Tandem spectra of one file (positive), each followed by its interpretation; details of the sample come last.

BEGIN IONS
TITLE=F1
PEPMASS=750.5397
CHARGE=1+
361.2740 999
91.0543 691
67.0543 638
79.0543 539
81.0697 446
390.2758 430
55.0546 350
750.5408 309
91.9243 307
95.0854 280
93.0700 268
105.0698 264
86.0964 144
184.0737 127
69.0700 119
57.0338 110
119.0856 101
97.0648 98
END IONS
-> Ion formula C43H77NO7P+; adduct and structure open. Elutes at 13.5 min.
Assigned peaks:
- m/z 55.0546 C4H7+
- m/z 57.0338 C3H5O+
- m/z 67.0543 C5H7+
- m/z 69.0700 C5H9+
- m/z 79.0543 C6H7+
- m/z 81.0697 C6H9+
- m/z 86.0964 C5H12N+
- m/z 91.0543 C7H7+
- m/z 93.0700 C7H9+
- m/z 95.0854 C7H11+
- m/z 97.0648 C6H9O+
- m/z 105.0698 C8H9+
- m/z 119.0856 C9H11+
- m/z 184.0737 C5H15NO4P+
- m/z 361.2740 C23H37O3+
- m/z 390.2758 C20H41NO4P+
- m/z 750.5408 C43H77NO7P+ (precursor)

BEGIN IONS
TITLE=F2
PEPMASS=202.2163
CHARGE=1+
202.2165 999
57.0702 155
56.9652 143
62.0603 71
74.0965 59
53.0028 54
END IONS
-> Ion formula C12H28NO+; adduct and structure open. Elutes at 9.2 min.
Ranked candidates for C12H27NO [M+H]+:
- 0.11 2-(8-methylnonoxy)ethanamine, CC(C)CCCCCCCOCCN
- 0.89 something else
Assigned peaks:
- m/z 57.0702 C4H9+ (C8H19NO lost)
- m/z 62.0603 C2H8NO+ (C10H20 lost)
- m/z 74.0965 C4H12N+ (C8H16O lost)
- m/z 202.2165 C12H28NO+ (precursor)

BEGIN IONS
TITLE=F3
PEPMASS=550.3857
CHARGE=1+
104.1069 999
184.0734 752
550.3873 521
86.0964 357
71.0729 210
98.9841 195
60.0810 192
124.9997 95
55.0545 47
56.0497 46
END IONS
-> Lipid: LPC 20:1 (C28H56NO7P, [M+H]+). The chain is known only by its carbons and double bonds. Elutes at 14.1 min.
Assigned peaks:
- m/z 55.0545 C4H7+
- m/z 56.0497 C3H6N+
- m/z 60.0810 C3H10N+
- m/z 86.0964 C5H12N+
- m/z 98.9841 H4O4P+
- m/z 104.1069 C5H14NO+
- m/z 124.9997 C2H6O4P+
- m/z 184.0734 C5H15NO4P+
- m/z 550.3873 C28H57NO7P+ (precursor)

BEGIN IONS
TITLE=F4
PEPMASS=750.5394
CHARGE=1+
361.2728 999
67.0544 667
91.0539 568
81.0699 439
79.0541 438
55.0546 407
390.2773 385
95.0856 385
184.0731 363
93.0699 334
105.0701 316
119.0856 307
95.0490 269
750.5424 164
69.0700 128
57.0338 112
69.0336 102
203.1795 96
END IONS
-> Ion formula C43H77NO7P+; adduct and structure open. Class: Glycerophospholipids. Elutes at 13.9 min.
Assigned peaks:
- m/z 55.0546 C4H7+
- m/z 57.0338 C3H5O+
- m/z 67.0544 C5H7+
- m/z 69.0336 C4H5O+
- m/z 69.0700 C5H9+
- m/z 79.0541 C6H7+
- m/z 81.0699 C6H9+
- m/z 91.0539 C7H7+
- m/z 93.0699 C7H9+
- m/z 95.0490 C6H7O+
- m/z 95.0856 C7H11+
- m/z 105.0701 C8H9+
- m/z 119.0856 C9H11+
- m/z 184.0731 C5H15NO4P+
- m/z 203.1795 C15H23+
- m/z 361.2728 C23H37O3+
- m/z 750.5424 C43H77NO7P+ (precursor)

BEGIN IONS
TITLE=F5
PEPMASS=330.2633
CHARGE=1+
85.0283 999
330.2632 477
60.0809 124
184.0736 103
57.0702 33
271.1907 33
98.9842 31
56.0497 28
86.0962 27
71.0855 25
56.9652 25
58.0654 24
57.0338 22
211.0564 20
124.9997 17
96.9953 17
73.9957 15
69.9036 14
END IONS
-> Fragments are those of a acylcarnitine. Mass fits CAR 11:0, C18H35NO4, as [M+H]+. Elutes at 10.4 min.
Assigned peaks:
- m/z 60.0809 C3H10N+
- m/z 85.0283 C4H5O2+
- m/z 330.2632 C18H36NO4+ (precursor)

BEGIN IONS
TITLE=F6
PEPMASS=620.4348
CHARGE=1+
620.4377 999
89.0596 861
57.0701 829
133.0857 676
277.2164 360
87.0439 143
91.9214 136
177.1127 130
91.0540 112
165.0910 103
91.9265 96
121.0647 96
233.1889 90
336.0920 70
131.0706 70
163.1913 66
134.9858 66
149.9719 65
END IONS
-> Ion formula C32H62NO10+; adduct and structure open. Elutes at 12.7 min.
Assigned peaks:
- m/z 57.0701 C4H9+
- m/z 87.0439 C4H7O2+
- m/z 89.0596 C4H9O2+
- m/z 91.0540 C7H7+
- m/z 121.0647 C8H9O+
- m/z 131.0706 C6H11O3+
- m/z 133.0857 C6H13O3+
- m/z 165.0910 C10H13O2+
- m/z 177.1127 C8H17O4+
- m/z 233.1889 C16H25O+
- m/z 277.2164 C18H29O2+
- m/z 620.4377 C32H62NO10+ (precursor)

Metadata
Source: Homo sapiens
Instrument: Q Exactive
Study design: Plasma from first-episode psychosis patients was profiled by untargeted LC-MS and a targeted kit to characterize antipsychotic medication effects and metabolic signatures. Each sample was injected in triplicate, with replicates run in separate batches.
Clinical group: first episode psychosis
Material: plasma
Dataset: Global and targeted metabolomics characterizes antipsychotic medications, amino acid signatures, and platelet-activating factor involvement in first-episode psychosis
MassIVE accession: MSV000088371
